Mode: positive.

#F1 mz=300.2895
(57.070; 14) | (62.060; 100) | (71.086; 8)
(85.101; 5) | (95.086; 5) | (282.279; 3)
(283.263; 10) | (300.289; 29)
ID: Palmitoylethanolamide, C18H37NO2, [M+H]+, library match (level 2). SMILES CCCCCCCCCCCCCCCC(=O)NCCO The spectrum does not place double bonds or branches. Compound class: Carboximidic acids and derivatives. It comes off at 8.3 min.
Peak formulas, by exact mass: 57.070 = C4H9+ | 62.060 = C2H8NO+ | 71.086 = C5H11+ | 85.101 = C6H13+ | 95.086 = C7H11+ | 282.279 = C18H36NO+ | 283.263 = C18H35O2+ | 300.289 = precursor

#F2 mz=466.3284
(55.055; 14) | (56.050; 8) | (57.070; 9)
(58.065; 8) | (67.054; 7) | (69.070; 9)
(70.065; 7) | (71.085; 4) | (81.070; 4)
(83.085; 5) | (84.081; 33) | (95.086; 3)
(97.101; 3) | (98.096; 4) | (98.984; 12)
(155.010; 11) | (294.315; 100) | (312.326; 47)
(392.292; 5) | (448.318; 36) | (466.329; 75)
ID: C23H49NO6P+; most likely C23H48NO6P as [M+H]+. No structure assigned. Likely class: Glycerophospholipids. (p = 0.97). It comes off at 8.3 min.
Peak formulas, by exact mass: 55.055 = C4H7+ | 56.050 = C3H6N+ | 57.070 = C4H9+ | 58.065 = C3H8N+ | 67.054 = C5H7+ | 69.070 = C5H9+ | 70.065 = C4H8N+ | 81.070 = C6H9+ | 83.085 = C6H11+ | 84.081 = C5H10N+ | 98.096 = C6H12N+ | 98.984 = H4O4P+ | 155.010 = C3H8O5P+ | 294.315 = C20H40N+ | 312.326 = C20H42NO+ | 392.292 = C20H43NO4P+ | 448.318 = C23H47NO5P+ | 466.329 = precursor

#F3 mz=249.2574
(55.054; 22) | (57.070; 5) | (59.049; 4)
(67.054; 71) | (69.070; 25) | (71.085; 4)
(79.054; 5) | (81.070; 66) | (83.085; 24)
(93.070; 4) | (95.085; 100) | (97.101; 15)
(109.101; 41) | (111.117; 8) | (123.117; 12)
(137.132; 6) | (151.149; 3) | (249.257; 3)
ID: Ion formula C18H33+; adduct and structure open. (p = 1.00). It comes off at 8.2 min.
Peak formulas, by exact mass: 55.054 = C4H7+ | 57.070 = C4H9+ | 67.054 = C5H7+ | 69.070 = C5H9+ | 71.085 = C5H11+ | 79.054 = C6H7+ | 81.070 = C6H9+ | 83.085 = C6H11+ | 95.085 = C7H11+ | 97.101 = C7H13+ | 109.101 = C8H13+ | 111.117 = C8H15+ | 123.117 = C9H15+ | 137.132 = C10H17+ | 249.257 = precursor

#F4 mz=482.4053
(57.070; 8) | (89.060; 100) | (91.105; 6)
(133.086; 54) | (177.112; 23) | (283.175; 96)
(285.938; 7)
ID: C25H56NO7+; most likely C25H52O7 as [M+NH4]+. No structure assigned. Likely class: Organooxygen compounds. (p = 0.93). It comes off at 8.5 min.
Possible structures for C25H52O7 [M+NH4]+ (probability): CCCCCCCCCCCCCOCCOCCOCCOCCOCCOCCO (28%) | CCCCCCCCCCCC(C)OCCOCCOCCOCCOCCOCCO (in silico) (6%) | not listed (66%)
Peak formulas, by exact mass: 57.070 = C4H9+ | 283.175 = C12H27O7+

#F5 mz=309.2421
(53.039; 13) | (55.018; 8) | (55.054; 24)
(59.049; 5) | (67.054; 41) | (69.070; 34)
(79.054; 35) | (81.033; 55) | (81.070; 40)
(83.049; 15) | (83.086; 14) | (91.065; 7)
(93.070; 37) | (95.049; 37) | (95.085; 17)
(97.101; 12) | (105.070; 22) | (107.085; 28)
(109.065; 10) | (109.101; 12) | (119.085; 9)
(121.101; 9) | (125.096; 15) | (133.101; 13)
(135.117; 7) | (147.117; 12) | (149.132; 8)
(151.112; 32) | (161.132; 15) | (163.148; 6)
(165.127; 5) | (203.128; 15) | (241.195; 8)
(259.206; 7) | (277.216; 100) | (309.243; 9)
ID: Ion formula C19H33O3+; adduct and structure open. Likely class: Fatty Acyls. (p = 1.00). It comes off at 8.3 min.
Peak formulas, by exact mass: 53.039 = C4H5+ | 55.018 = C3H3O+ | 55.054 = C4H7+ | 59.049 = C3H7O+ | 67.054 = C5H7+ | 69.070 = C5H9+ | 79.054 = C6H7+ | 81.033 = C5H5O+ | 81.070 = C6H9+ | 83.049 = C5H7O+ | 83.086 = C6H11+ | 93.070 = C7H9+ | 95.049 = C6H7O+ | 95.085 = C7H11+ | 97.101 = C7H13+ | 105.070 = C8H9+ | 107.085 = C8H11+ | 109.065 = C7H9O+ | 109.101 = C8H13+ | 119.085 = C9H11+ | 121.101 = C9H13+ | 125.096 = C8H13O+ | 133.101 = C10H13+ | 135.117 = C10H15+ | 147.117 = C11H15+ | 149.132 = C11H17+ | 151.112 = C10H15O+ | 161.132 = C12H17+ | 163.148 = C12H19+ | 165.127 = C11H17O+ | 241.195 = C18H25+ | 259.206 = C18H27O+ | 277.216 = C18H29O2+ | 309.243 = precursor

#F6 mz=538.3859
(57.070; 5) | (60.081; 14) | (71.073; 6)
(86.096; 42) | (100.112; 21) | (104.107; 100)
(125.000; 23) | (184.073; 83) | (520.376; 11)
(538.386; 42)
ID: lysophosphatidylcholine; LPC 19:0; C27H56NO7P; [M+H]+. It comes off at 8.5 min.
Peak formulas, by exact mass: 57.070 = C4H9+ | 60.081 = C3H10N+ | 86.096 = C5H12N+ | 100.112 = C6H14N+ | 104.107 = C5H14NO+ | 125.000 = C2H6O4P+ | 184.073 = C5H15NO4P+ | 520.376 = C27H55NO6P+ | 538.386 = precursor

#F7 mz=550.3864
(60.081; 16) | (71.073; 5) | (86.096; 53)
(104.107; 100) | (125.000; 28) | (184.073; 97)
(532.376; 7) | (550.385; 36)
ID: lysophosphatidylcholine; LPC 20:1; C28H56NO7P; [M+H]+. The chain is known only by its carbons and double bonds. It comes off at 8.3 min.
Peak formulas, by exact mass: 60.081 = C3H10N+ | 86.096 = C5H12N+ | 104.107 = C5H14NO+ | 125.000 = C2H6O4P+ | 184.073 = C5H15NO4P+ | 532.376 = C28H55NO6P+ | 550.385 = precursor

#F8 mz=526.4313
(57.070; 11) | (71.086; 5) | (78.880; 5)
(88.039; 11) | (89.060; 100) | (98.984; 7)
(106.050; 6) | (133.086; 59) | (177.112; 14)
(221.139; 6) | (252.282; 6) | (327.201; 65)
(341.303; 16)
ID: C27H60NO8+; most likely C27H56O8 as [M+NH4]+. No structure assigned. Likely class: Organooxygen compounds. (p = 0.96). It comes off at 8.5 min.
Possible structures for C27H56O8 [M+NH4]+ (probability): CCCCCCCCCCCCCOCCOCCOCCOCCOCCOCCOCCO (19%) | CCCCCCCCCCCC(C)OCCOCCOCCOCCOCCOCCOCCO (in silico) (10%) | not listed (71%)
Peak formulas, by exact mass: 57.070 = C4H9+ | 71.086 = C5H11+ | 327.201 = C14H31O8+

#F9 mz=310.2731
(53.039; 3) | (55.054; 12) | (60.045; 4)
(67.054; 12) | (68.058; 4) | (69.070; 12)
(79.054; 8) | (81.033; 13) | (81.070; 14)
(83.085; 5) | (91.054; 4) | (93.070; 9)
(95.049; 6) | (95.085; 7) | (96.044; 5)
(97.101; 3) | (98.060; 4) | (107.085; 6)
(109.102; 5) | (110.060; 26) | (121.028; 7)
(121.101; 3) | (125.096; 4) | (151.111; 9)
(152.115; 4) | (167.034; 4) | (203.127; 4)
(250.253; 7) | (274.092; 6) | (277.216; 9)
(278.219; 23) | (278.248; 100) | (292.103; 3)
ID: Best ion formula, uncertain: C19H36NO2+. (p = 0.75). It comes off at 8.3 min.
Peak formulas, by exact mass: 55.054 = C4H7+ | 67.054 = C5H7+ | 69.070 = C5H9+ | 79.054 = C6H7+ | 81.033 = C5H5O+ | 81.070 = C6H9+ | 83.085 = C6H11+ | 91.054 = C7H7+ | 93.070 = C7H9+ | 95.049 = C6H7O+ | 95.085 = C7H11+ | 96.044 = C5H6NO+ | 107.085 = C8H11+ | 109.102 = C8H13+ | 110.060 = C6H8NO+ | 125.096 = C8H13O+ | 151.111 = C10H15O+ | 250.253 = C17H32N+ | 278.248 = C18H32NO+

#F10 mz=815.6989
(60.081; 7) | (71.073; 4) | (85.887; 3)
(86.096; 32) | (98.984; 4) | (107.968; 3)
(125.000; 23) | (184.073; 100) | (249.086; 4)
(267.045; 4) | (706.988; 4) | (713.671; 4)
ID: Fragments are those of a sphingomyelin. Mass fits SM 42:1;O2, C47H95N2O6P, as [M+H]+. It comes off at 8.4 min.
Peak formulas, by exact mass: 60.081 = C3H10N+ | 86.096 = C5H12N+ | 98.984 = H4O4P+ | 125.000 = C2H6O4P+ | 184.073 = C5H15NO4P+

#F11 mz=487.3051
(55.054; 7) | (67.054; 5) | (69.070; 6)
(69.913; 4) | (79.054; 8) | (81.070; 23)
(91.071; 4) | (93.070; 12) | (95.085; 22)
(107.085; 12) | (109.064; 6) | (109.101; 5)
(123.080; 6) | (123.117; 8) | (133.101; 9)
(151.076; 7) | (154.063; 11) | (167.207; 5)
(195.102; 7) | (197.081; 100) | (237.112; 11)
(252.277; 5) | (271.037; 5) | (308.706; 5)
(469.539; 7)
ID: Ion formula C29H43O6+; adduct and structure open. Likely class: Prenol lipids. (p = 0.99). It comes off at 8.4 min.
Peak formulas, by exact mass: 55.054 = C4H7+ | 67.054 = C5H7+ | 69.070 = C5H9+ | 79.054 = C6H7+ | 81.070 = C6H9+ | 93.070 = C7H9+ | 95.085 = C7H11+ | 107.085 = C8H11+ | 109.064 = C7H9O+ | 109.101 = C8H13+ | 123.080 = C8H11O+ | 123.117 = C9H15+ | 133.101 = C10H13+ | 151.076 = C9H11O2+ | 154.063 = C8H10O3+• | 195.102 = C11H15O3+ | 197.081 = C10H13O4+ | 237.112 = C13H17O4+

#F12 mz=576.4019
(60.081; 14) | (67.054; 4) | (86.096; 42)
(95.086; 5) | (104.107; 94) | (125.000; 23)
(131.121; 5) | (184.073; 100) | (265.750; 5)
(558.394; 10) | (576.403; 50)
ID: Fragments are those of a lysophosphatidylcholine. Mass fits LPC 22:2, C30H58NO7P, as [M+H]+. It comes off at 8.4 min.
Peak formulas, by exact mass: 60.081 = C3H10N+ | 86.096 = C5H12N+ | 95.086 = C7H11+ | 104.107 = C5H14NO+ | 125.000 = C2H6O4P+ | 184.073 = C5H15NO4P+ | 576.403 = precursor

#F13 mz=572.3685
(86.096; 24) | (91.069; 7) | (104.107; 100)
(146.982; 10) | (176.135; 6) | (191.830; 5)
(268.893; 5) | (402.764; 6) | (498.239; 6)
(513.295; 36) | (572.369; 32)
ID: C28H56NNaO7P+; most likely C28H56NO7P as [M+Na]+. No structure assigned. Likely class: Glycerophospholipids. (p = 0.96). It comes off at 8.3 min.
Peak formulas, by exact mass: 86.096 = C5H12N+ | 104.107 = C5H14NO+ | 146.982 = C2H5NaO4P+ | 513.295 = C25H47NaO7P+ | 572.369 = precursor

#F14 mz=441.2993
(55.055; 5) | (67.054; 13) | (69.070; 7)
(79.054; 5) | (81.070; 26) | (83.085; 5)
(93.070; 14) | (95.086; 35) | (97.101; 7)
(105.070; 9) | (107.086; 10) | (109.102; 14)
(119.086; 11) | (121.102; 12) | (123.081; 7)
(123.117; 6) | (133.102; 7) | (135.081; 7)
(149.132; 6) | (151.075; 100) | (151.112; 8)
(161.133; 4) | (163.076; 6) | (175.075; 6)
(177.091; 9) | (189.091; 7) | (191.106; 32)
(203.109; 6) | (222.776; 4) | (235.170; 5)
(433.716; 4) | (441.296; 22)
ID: Best ion formula, uncertain: C28H41O4+. Likely class: Prenol lipids. (p = 0.69). It comes off at 8.3 min.
Possible structures for C28H40O4 [M+H]+ (probability): 13'-carboxy-gamma-tocotrienol, CC(=CCCC(C)=CCCC1(C)CCc2cc(O)c(C)c(C)c2O1)CCC=C(C)C(=O)O (33%) | CC(=CCCC1(C)CCc2cc(O)cc(C)c2O1)CCC=C(C)CC(C)C=C(C)C(=O)O (5%) | CC(=CCCC(C)=CCCC1(C)CCc2c(C)c(O)cc(C)c2O1)CCC=C(C)C(=O)O (3%) | not listed (59%)
Peak formulas, by exact mass: 55.055 = C4H7+ | 67.054 = C5H7+ | 69.070 = C5H9+ | 79.054 = C6H7+ | 81.070 = C6H9+ | 83.085 = C6H11+ | 93.070 = C7H9+ | 95.086 = C7H11+ | 97.101 = C7H13+ | 105.070 = C8H9+ | 107.086 = C8H11+ | 109.102 = C8H13+ | 119.086 = C9H11+ | 121.102 = C9H13+ | 123.081 = C8H11O+ | 123.117 = C9H15+ | 133.102 = C10H13+ | 135.081 = C9H11O+ | 149.132 = C11H17+ | 151.075 = C9H11O2+ | 151.112 = C10H15O+ | 161.133 = C12H17+ | 163.076 = C10H11O2+ | 175.075 = C11H11O2+ | 177.091 = C11H13O2+ | 189.091 = C12H13O2+ | 191.106 = C12H15O2+ | 235.170 = C15H23O2+ | 441.296 = precursor

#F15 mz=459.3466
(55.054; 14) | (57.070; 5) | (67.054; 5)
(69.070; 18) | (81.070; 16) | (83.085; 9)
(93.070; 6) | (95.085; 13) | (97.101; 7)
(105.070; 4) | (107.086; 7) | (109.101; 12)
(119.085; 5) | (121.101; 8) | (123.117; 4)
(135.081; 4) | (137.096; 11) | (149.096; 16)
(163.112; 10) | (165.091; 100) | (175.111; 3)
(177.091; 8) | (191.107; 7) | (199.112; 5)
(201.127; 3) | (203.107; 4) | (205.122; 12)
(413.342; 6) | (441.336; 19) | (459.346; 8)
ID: C29H47O4+; most likely C29H46O4 as [M+H]+. No structure assigned. Likely class: Prenol lipids. (p = 0.72). It comes off at 8.5 min.
Possible structures for C29H46O4 [M+H]+ (probability): CC(=CCCC(C)CCCC(C)CCCC1(C)CCc2c(C)c(O)c(C)c(C)c2O1)C(=O)O (in silico) (14%) | Cc1c(C)c2c(c(C=O)c1O)CCC(C)(C(=O)CCC(C)CCCC(C)CCCC(C)C)O2 (10%) | not listed (76%)
Peak formulas, by exact mass: 55.054 = C4H7+ | 57.070 = C4H9+ | 67.054 = C5H7+ | 69.070 = C5H9+ | 81.070 = C6H9+ | 83.085 = C6H11+ | 93.070 = C7H9+ | 95.085 = C7H11+ | 97.101 = C7H13+ | 107.086 = C8H11+ | 109.101 = C8H13+ | 119.085 = C9H11+ | 121.101 = C9H13+ | 123.117 = C9H15+ | 137.096 = C9H13O+ | 149.096 = C10H13O+ | 163.112 = C11H15O+ | 165.091 = C10H13O2+ | 177.091 = C11H13O2+ | 191.107 = C12H15O2+ | 199.112 = C14H15O+ | 203.107 = C13H15O2+ | 205.122 = C13H17O2+ | 413.342 = C28H45O2+ | 441.336 = C29H45O3+ | 459.346 = precursor

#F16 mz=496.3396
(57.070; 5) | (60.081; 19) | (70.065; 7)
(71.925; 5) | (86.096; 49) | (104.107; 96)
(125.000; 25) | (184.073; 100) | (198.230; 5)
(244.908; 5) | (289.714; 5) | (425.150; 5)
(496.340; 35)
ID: Fragments are those of a lysophosphatidylcholine. Mass fits LPC 16:0, C24H50NO7P, as [M+H]+. Branching and the place of the chain on the backbone are not determined. It comes off at 8.6 min.
Peak formulas, by exact mass: 57.070 = C4H9+ | 60.081 = C3H10N+ | 70.065 = C4H8N+ | 86.096 = C5H12N+ | 104.107 = C5H14NO+ | 125.000 = C2H6O4P+ | 184.073 = C5H15NO4P+ | 496.340 = precursor

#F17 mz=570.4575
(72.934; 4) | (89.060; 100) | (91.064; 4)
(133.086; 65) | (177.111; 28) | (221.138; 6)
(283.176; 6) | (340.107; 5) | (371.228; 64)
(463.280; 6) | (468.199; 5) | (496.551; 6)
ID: C29H64NO9+; most likely C29H60O9 as [M+NH4]+. No structure assigned. Likely class: Organooxygen compounds. (p = 0.94). It comes off at 8.4 min.
Possible structures for C29H60O9 [M+NH4]+ (probability): CCCCCCCCCCCC(C)OCCOCCOCCOCCOCCOCCOCCOCCO (26%) | CCCCCCCCCCCCCOCCOCCOCCOCCOCCOCCOCCOCCO (14%) | CCCCCCCCCCC(CC)OCCOCCOCCOCCOCCOCCOCCOCCO (in silico) (4%) | CCCCCCC(CCCCCC)OCCOCCOCCOCCOCCOCCOCCOCCO (in silico) (3%) | not listed (53%)
Peak formulas, by exact mass: 89.060 = C4H9O2+ | 133.086 = C6H13O3+ | 177.111 = C8H17O4+ | 221.138 = C10H21O5+ | 283.176 = C12H27O7+ | 371.228 = C16H35O9+

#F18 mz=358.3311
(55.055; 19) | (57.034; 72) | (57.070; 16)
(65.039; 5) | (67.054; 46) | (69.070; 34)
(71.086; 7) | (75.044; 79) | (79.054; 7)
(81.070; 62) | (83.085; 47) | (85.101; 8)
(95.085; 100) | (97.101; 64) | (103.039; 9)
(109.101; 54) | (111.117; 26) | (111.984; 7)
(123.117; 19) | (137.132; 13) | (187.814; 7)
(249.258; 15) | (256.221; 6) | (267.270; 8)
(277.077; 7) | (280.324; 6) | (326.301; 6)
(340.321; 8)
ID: C21H44NO3+; most likely C21H40O3 as [M+NH4]+. No structure assigned. (p = 0.92). It comes off at 8.2 min.
Peak formulas, by exact mass: 55.055 = C4H7+ | 57.034 = C3H5O+ | 57.070 = C4H9+ | 65.039 = C5H5+ | 67.054 = C5H7+ | 69.070 = C5H9+ | 71.086 = C5H11+ | 75.044 = C3H7O2+ | 79.054 = C6H7+ | 81.070 = C6H9+ | 83.085 = C6H11+ | 85.101 = C6H13+ | 95.085 = C7H11+ | 97.101 = C7H13+ | 103.039 = C4H7O3+ | 109.101 = C8H13+ | 111.117 = C8H15+ | 123.117 = C9H15+ | 137.132 = C10H17+ | 249.258 = C18H33+ | 340.321 = C21H42NO2+

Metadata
Organism or sample type: Mus musculus
Acquired on: Q Exactive
Extract: 70% methanol
Material: cecum
Title: BAAT knockout mouse metabolome
Accession: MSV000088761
